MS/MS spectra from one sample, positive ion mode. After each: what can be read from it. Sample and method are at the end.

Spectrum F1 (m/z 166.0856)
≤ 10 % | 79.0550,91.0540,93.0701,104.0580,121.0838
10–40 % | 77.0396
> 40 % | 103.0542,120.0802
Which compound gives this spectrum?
Neutral formula C9H11NO2 ([M+H]+); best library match Phenylalanine, SMILES C(N)(Cc1ccccc1)C(=O)O. Class: Organic acids and derivatives / Carboxylic acids and derivatives. tR 0.5 min.
Peaks:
- 120.0802 = C8H10N+ phenylalanine immonium
- 103.0542 = C8H7+ loss of CH5NO2
- 93.0701 = C7H9+ (piece *Cc1ccccc1)
- 91.0540 = C7H7+ benzyl/tropylium
- 79.0550 = C6H7+ (piece *c1ccccc1)

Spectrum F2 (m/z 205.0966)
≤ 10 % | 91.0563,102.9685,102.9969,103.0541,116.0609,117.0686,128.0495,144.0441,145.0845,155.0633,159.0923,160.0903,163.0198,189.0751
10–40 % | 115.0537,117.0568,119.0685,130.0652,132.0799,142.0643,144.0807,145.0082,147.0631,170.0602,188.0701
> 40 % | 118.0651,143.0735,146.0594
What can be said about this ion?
Tryptophan, C11H12N2O2, [M+H]+, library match (level 2). SMILES NC(Cc1c[nH]c2ccccc12)C(=O)O. Class: Organoheterocyclic compounds / Indoles and derivatives. tR 1.3 min.
Peaks:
- 188.0701 = C11H10NO2+ loss of NH3
- 170.0602 = C11H8NO+ loss of H2O + NH3
- 159.0923 = C10H11N2+ tryptophan immonium
- 146.0594 = C9H8NO+ loss of C2H5NO
- 144.0807 = C10H10N+ loss of CH3NO2
- 143.0735 = C10H9N+•
- 142.0643 = C10H8N+ loss of CH5NO2
- 132.0799 = C9H10N+ (piece *Cc1c[nH]c2ccccc12)
- 130.0652 = C9H8N+ indolylmethyl (quinolinium)
- 118.0651 = C8H8N+ (piece *c1c[nH]c2ccccc12)
- 117.0568 = C8H7N+•
- 115.0537 = C9H7+ loss of C2H6N2O2

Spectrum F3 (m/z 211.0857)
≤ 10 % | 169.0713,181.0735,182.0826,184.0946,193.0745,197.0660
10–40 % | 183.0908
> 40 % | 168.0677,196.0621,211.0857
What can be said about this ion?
Neutral formula C13H10N2O ([M+H]+); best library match Pyocyanin, SMILES Cn1c2cccc(=O)c-2nc2ccccc21. Compound class: Organoheterocyclic compounds / Diazanaphthalenes. tR 1.9 min.
Peaks:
- 211.0857 = C13H11N2O+ precursor
- 196.0621 = C12H8N2O+•
- 183.0908 = C12H11N2+ loss of CO
- 168.0677 = C11H8N2+•

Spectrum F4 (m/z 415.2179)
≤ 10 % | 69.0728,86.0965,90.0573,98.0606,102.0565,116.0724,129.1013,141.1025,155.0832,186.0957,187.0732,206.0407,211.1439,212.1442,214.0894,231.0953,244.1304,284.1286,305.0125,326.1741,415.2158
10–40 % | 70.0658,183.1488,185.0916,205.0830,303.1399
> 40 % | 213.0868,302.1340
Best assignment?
Ion C18H31N4O7+, likely [M+H]+ of C18H30N4O7; structure open. (p = 0.93). tR 2.0 min.
Candidates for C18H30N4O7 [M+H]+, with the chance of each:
- CCC(C)C(N)C(=O)N1CCCC1C(=O)NC(CC(=O)O)C(=O)NC(C)C(=O)O (in silico), p=0.11
- CC(C)CC(N)C(=O)N1CCCC1C(=O)NC(CC(=O)O)C(=O)NC(C)C(=O)O (in silico), p=0.06
- something else, p=0.83
Peaks:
- 415.2158 = C18H31N4O7+ precursor
- 302.1340 = C12H20N3O6+
- 284.1286 = C17H18NO3+
- 213.0868 = C9H13N2O4+
- 211.1439 = C11H19N2O2+
- 205.0830 = C10H11N3O2+•
- 185.0916 = C8H13N2O3+
- 183.1488 = C10H19N2O+
- 129.1013 = C6H13N2O+
- 98.0606 = C5H8NO+
- 70.0658 = C4H8N+

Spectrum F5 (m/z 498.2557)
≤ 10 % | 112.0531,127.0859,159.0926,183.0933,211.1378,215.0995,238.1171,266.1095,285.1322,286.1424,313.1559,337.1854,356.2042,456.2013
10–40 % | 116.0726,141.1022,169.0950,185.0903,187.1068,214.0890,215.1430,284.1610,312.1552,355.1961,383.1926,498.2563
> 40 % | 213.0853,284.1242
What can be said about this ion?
Ion C22H36N5O8+, likely [M+H]+ of C22H35N5O8; structure open. Likely class: Polypeptides. (p = 0.91). tR 2.4 min.
Candidates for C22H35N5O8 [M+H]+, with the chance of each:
- CC(N)C(=O)N1CCCC1C(=O)NC(CC(=O)O)C(=O)NC(C(=O)N1CCCC1C(=O)O)C(C)C (in silico), p=0.20
- something else, p=0.80
Peaks:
- 498.2563 = C22H36N5O8+ precursor
- 383.1926 = C17H27N4O6+
- 355.1961 = C16H27N4O5+
- 312.1552 = C14H22N3O5+
- 286.1424 = C17H20NO3+
- 285.1322 = C14H21O6+
- 284.1610 = C13H22N3O4+
- 284.1242 = C12H18N3O5+
- 266.1095 = C7H16N5O6+
- 238.1171 = C11H16N3O3+
- 215.1430 = C15H19O+
- 215.0995 = C4H15N4O6+
- 187.1068 = C8H15N2O3+
- 185.0903 = C6H11N5O2+•
- 169.0950 = C6H11N5O+•
- 141.1022 = C7H13N2O+
- 127.0859 = C6H11N2O+

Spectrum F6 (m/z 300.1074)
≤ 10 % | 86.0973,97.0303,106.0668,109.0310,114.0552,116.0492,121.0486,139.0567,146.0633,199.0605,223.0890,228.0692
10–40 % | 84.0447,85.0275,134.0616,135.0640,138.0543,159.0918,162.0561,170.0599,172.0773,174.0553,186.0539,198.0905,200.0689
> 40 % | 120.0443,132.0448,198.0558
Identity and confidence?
Ion C13H18NO7+, likely [M+H]+ of C13H17NO7; structure open. (p = 0.95). tR 2.4 min.
Candidates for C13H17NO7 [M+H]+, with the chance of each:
- O=C(O)c1ccccc1NC1OC(CO)C(O)C(O)C1O, p=0.41
- 2-[(3,4,5,6-tetrahydroxy-2-oxohexyl)amino]benzoic acid, O=C(O)c1ccccc1NCC(=O)C(O)C(O)C(O)CO, p=0.14
- something else, p=0.45
Peaks:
- 198.0558 = C12H8NO2+
- 186.0539 = C11H8NO2+
- 174.0553 = C10H8NO2+
- 170.0599 = C11H8NO+
- 138.0543 = C7H8NO2+
- 135.0640 = C5H11O4+
- 132.0448 = C8H6NO+
- 120.0443 = C7H6NO+
- 116.0492 = C8H6N+
- 114.0552 = C5H8NO2+
- 85.0275 = C4H5O2+
- 84.0447 = C4H6NO+

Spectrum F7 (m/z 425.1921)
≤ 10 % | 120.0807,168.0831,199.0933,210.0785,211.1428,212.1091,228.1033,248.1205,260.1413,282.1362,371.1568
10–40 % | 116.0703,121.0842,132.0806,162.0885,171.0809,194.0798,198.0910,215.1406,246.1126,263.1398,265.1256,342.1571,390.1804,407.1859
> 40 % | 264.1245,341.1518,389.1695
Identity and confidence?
Ion C20H29N2O8+, likely [M+H]+ of C20H28N2O8; structure open. Likely class: Carboxylic acids and derivatives. (p = 0.94). tR 2.5 min.
Candidates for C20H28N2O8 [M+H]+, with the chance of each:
- O=C(CNC(Cc1ccccc1)C(=O)N1CCCC1C(=O)O)C(O)C(O)C(O)CO (in silico), p=0.19
- O=C(O)C1CCCN1C(=O)C(Cc1ccccc1)NCC1(O)OC(CO)C(O)C1O (in silico), p=0.04
- something else, p=0.77
Peaks:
- 389.1695 = C20H25N2O6+ loss of 2 H2O
- 264.1245 = C17H16N2O+•
- 263.1398 = C14H19N2O3+
- 260.1413 = C19H18N+
- 246.1126 = C14H16NO3+
- 211.1428 = C11H19N2O2+
- 198.0910 = C13H12NO+
- 194.0798 = C10H12NO3+
- 171.0809 = C12H11O+
- 132.0806 = C9H10N+
- 120.0807 = C8H10N+
- 116.0703 = C5H10NO2+

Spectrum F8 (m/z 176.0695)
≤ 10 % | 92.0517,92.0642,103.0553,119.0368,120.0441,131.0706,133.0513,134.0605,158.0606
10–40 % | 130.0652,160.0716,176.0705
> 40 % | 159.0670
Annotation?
Ion C10H10NO2+, likely [M+H]+ of C10H9NO2; structure open. Likely class: Quinolines and derivatives. (p = 0.98). tR 2.7 min.
Candidates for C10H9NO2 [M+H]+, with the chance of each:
- 1-hydroxy-2-methylquinolin-4-one, Cc1cc(=O)c2ccccc2n1O, p=0.46
- something else, p=0.54
Peaks:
- 176.0705 = C10H10NO2+ precursor
- 159.0670 = C10H9NO+•
- 158.0606 = C10H8NO+ loss of H2O
- 130.0652 = C9H8N+ loss of CH2O2
- 120.0441 = C7H6NO+ loss of C3H4O

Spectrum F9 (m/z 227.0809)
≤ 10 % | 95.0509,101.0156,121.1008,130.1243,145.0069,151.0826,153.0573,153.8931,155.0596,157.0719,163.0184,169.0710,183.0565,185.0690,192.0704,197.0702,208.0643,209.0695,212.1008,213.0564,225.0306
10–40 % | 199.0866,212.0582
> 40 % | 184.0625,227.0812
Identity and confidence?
Ion C13H11N2O2+, likely [M+H]+ of C13H10N2O2; structure open. Likely class: Diazanaphthalenes. (p = 0.96). tR 2.9 min.
Candidates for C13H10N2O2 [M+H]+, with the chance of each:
- 6-Methoxyphenazin-1-ol, COc1cccc2nc3c(O)cccc3nc12, p=0.38
- 9-methoxyphenazin-1-ol, COc1cccc2nc3cccc(O)c3nc12, p=0.05
- Cn1c2cccc(=O)c-2nc2cccc(O)c21 (in silico), p=0.03
- something else, p=0.54
Peaks:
- 227.0812 = C13H11N2O2+ precursor
- 212.0582 = C12H8N2O2+•
- 209.0695 = C13H9N2O+ loss of H2O
- 199.0866 = C12H11N2O+ loss of CO
- 197.0702 = C12H9N2O+ loss of CH2O
- 184.0625 = C11H8N2O+•
- 155.0596 = C10H7N2+ loss of C3H4O2

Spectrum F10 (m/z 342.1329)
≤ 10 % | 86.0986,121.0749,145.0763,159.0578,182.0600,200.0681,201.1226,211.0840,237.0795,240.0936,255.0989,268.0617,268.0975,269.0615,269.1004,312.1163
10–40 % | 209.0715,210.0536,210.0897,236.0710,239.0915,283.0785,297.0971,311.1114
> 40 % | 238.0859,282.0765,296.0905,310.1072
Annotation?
The ion is C19H20NO5+. (p = 0.98). tR 3.2 min.
Peaks:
- 310.1072 = C18H16NO4+ loss of CH4O
- 296.0905 = C17H14NO4+ loss of C2H6O
- 282.0765 = C16H12NO4+ loss of C3H8O
- 268.0975 = C16H14NO3+ loss of C3H6O2
- 238.0859 = C15H12NO2+
- 236.0710 = C15H10NO2+
- 210.0897 = C14H12NO+
- 210.0536 = C13H8NO2+
- 182.0600 = C12H8NO+

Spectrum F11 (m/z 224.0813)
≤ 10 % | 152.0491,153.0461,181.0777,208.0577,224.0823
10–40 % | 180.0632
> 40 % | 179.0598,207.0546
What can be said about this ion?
C13H9N3O, seen as [M+H]+. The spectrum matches phenazine-1-carboxamide, NC(=O)c1cccc2nc3ccccc3nc12 (MSI level 2). A positional isomer or stereoisomer could give the same spectrum. Compound class: Organoheterocyclic compounds / Diazanaphthalenes. tR 3.9 min.
Peaks:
- 224.0823 = C13H10N3O+ precursor
- 207.0546 = C13H7N2O+ loss of NH3
- 179.0598 = C12H7N2+ loss of CH3NO
- 152.0491 = C11H6N+ loss of C2H4N2O

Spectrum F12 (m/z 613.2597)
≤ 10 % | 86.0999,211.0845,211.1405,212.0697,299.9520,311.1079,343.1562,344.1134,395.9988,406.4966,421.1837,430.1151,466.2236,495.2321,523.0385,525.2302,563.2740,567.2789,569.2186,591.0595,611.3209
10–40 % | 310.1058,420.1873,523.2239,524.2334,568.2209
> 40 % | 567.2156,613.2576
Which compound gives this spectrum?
No annotation. tR 4.1 min.

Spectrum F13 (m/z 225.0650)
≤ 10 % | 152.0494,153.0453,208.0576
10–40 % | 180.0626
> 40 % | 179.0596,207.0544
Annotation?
Level 2: phenazine-1-carboxylic acid | C13H8N2O2 | [M+H]+ | O=C(O)c1cccc2nc3ccccc3nc12. Belongs to Organoheterocyclic compounds > Diazanaphthalenes. tR 4.3 min.
Peaks:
- 207.0544 = C13H7N2O+ loss of H2O
- 179.0596 = C12H7N2+ loss of CH2O2
- 152.0494 = C11H6N+ loss of C2H3NO2

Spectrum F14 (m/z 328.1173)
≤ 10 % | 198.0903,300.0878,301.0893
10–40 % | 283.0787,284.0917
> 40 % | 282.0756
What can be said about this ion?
Ion C18H18NO5+, likely [M+H]+ of C18H17NO5; structure open. (p = 0.73). tR 4.5 min.
Peaks:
- 300.0878 = C16H14NO5+ loss of C2H4
- 284.0917 = C16H14NO4+ loss of C2H4O
- 282.0756 = C16H12NO4+ loss of C2H6O
- 198.0903 = C13H12NO+

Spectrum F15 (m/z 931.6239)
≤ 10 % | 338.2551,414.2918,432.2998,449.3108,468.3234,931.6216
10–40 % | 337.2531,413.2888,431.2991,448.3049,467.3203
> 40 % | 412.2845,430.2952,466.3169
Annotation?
The ion is C52H87N2O12+. Likely class: Steroids and steroid derivatives. (p = 1.00). tR 4.7 min.
Peaks:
- 931.6216 = C52H87N2O12+ precursor
- 466.3169 = C26H44NO6+
- 448.3049 = C26H42NO5+
- 430.2952 = C26H40NO4+
- 412.2845 = C26H38NO3+
- 337.2531 = C24H33O+

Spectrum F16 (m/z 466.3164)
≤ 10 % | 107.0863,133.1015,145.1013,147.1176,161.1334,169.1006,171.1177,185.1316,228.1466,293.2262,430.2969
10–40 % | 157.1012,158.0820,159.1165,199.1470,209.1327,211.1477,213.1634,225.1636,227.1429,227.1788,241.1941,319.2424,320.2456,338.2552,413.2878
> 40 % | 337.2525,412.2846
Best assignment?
Putatively glycocholic acid (C26H43NO6, [M+H]+): CC(CCC(=O)NCC(=O)O)C1CCC2C3C(O)CC4CC(O)CCC4(C)C3CC(O)C12C No standard was run, so an isomer is possible. Belongs to Steroids and steroid derivatives. tR 4.7 min.
Peaks:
- 412.2846 = C26H38NO3+ loss of 3 H2O
- 337.2525 = C24H33O+
- 319.2424 = C24H31+
- 241.1941 = C18H25+
- 227.1788 = C17H23+
- 227.1429 = C16H19O+
- 225.1636 = C17H21+
- 213.1634 = C16H21+
- 211.1477 = C16H19+
- 209.1327 = C16H17+
- 199.1470 = C15H19+
- 185.1316 = C14H17+
- 169.1006 = C13H13+
- 159.1165 = C12H15+
- 157.1012 = C12H13+
- 145.1013 = C11H13+
- 133.1015 = C10H13+
- 107.0863 = C8H11+

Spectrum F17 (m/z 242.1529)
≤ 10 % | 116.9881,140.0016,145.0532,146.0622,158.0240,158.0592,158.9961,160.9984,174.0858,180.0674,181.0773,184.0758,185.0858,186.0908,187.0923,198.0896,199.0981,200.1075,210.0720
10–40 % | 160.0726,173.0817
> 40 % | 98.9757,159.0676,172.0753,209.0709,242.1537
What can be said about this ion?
The ion is C16H20NO+. Likely class: Quinolines and derivatives. (p = 0.97). tR 4.8 min.
Peaks:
- 242.1537 = C16H20NO+ precursor
- 186.0908 = C12H12NO+ loss of C4H8
- 184.0758 = C12H10NO+ loss of C4H10
- 172.0753 = C11H10NO+ loss of C5H10
- 159.0676 = C10H9NO+•
- 158.0592 = C10H8NO+ loss of C6H12

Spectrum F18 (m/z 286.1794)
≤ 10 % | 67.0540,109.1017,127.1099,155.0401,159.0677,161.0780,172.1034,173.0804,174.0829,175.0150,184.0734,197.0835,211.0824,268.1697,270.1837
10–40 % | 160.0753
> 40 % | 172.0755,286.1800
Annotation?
Ion C18H24NO2+, likely [M+H]+ of C18H23NO2; structure open. Likely class: Quinolines and derivatives. (p = 0.94). tR 4.8 min.
Peaks:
- 286.1800 = C18H24NO2+ precursor
- 268.1697 = C18H22NO+ loss of H2O
- 172.0755 = C11H10NO+
- 160.0753 = C10H10NO+
- 159.0677 = C10H9NO+•

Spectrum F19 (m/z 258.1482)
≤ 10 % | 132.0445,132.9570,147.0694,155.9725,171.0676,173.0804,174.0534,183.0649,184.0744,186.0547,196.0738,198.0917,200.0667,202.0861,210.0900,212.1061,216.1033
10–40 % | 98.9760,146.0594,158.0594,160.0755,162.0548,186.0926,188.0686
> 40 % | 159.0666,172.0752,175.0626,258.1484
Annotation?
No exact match. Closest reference: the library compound, CCCCCC=CCc1c(C)c(O)c2ccccc2[n+]1[O-] ([M+H]+ 286.1802), shifted by -28.0313 (-C2H4). (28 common, 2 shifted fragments) So [M+H]+ of C16H19NO2. The scaffold is a hypothesis. tR 4.9 min.
Peaks:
- 258.1484 = C16H20NO2+ precursor
- 212.1061 = C14H14NO+ loss of C2H6O
- 210.0900 = C14H12NO+ loss of C2H8O
- 202.0861 = C12H12NO2+ loss of C4H8
- 198.0917 = C13H12NO+ loss of C3H8O
- 186.0547 = C11H8NO2+ loss of C5H12
- 184.0744 = C12H10NO+ loss of C4H10O
- 175.0626 = C10H9NO2+•
- 172.0752 = C11H10NO+ loss of C5H10O
- 162.0548 = C9H8NO2+ loss of C7H12
- 160.0755 = C10H10NO+ loss of C6H10O
- 159.0666 = C10H9NO+•
- 158.0594 = C10H8NO+
- 146.0594 = C9H8NO+
- 132.0445 = C8H6NO+

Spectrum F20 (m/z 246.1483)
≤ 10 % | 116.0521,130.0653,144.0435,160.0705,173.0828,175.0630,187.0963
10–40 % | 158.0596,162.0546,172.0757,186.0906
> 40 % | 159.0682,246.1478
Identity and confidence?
Level 3: related to the [M+H]+ ion of HHQ, CCCCCCCc1cc(=O)c2ccccc2[nH]1, with +O -CH2 (+1.9793 Da). 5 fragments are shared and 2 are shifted. So [M+H]+ of C15H19NO2. Treat the relationship as a lead only. tR 4.9 min.
Peaks:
- 246.1478 = C15H20NO2+ precursor
- 186.0906 = C12H12NO+ loss of C3H8O
- 172.0757 = C11H10NO+ loss of C4H10O
- 162.0546 = C9H8NO2+ loss of C6H12
- 159.0682 = C10H9NO+•
- 158.0596 = C10H8NO+ loss of C5H12O
- 130.0653 = C9H8N+

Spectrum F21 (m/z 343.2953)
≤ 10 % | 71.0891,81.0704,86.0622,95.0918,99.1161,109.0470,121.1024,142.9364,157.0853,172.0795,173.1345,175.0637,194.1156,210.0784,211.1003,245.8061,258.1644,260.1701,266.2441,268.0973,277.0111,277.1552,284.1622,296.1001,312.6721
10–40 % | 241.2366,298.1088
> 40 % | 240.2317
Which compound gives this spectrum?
The ion is C19H39N2O3+. Likely class: Carboxylic acids and derivatives. (p = 1.00). tR 5.2 min.
Peaks:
- 240.2317 = C15H30NO+

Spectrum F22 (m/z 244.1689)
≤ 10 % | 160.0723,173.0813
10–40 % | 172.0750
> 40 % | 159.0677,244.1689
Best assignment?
[M+H]+ of C16H21NO: HHQ, CCCCCCCc1cc(=O)c2ccccc2[nH]1. Likely class: Quinolines and derivatives. (p = 1.00). tR 5.3 min.
Candidates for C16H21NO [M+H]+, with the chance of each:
- HHQ, CCCCCCCc1cc(=O)c2ccccc2[nH]1, p=1.00
- something else, p=0.00
Peaks:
- 244.1689 = C16H22NO+ precursor
- 172.0750 = C11H10NO+ (piece *CCc1cc(=O)c2ccccc2[nH]1)
- 159.0677 = C10H9NO+•

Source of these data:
Organism or sample type: Pseudomonas aeruginosa
Acquired on: impact
Preparation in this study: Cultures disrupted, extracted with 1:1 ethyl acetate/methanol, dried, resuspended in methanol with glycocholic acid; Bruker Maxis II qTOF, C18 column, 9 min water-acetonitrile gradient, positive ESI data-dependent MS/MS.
This injection: medium: Romling artificial sputum medium; setting: static 24-well plate, 37 C; strain: PAO1; porcine gastric mucin % w/v: 0.5; time: 72 h
Project: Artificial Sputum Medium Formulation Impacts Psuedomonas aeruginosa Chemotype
Keywords: artificial sputum medium, ASM, Biofilm
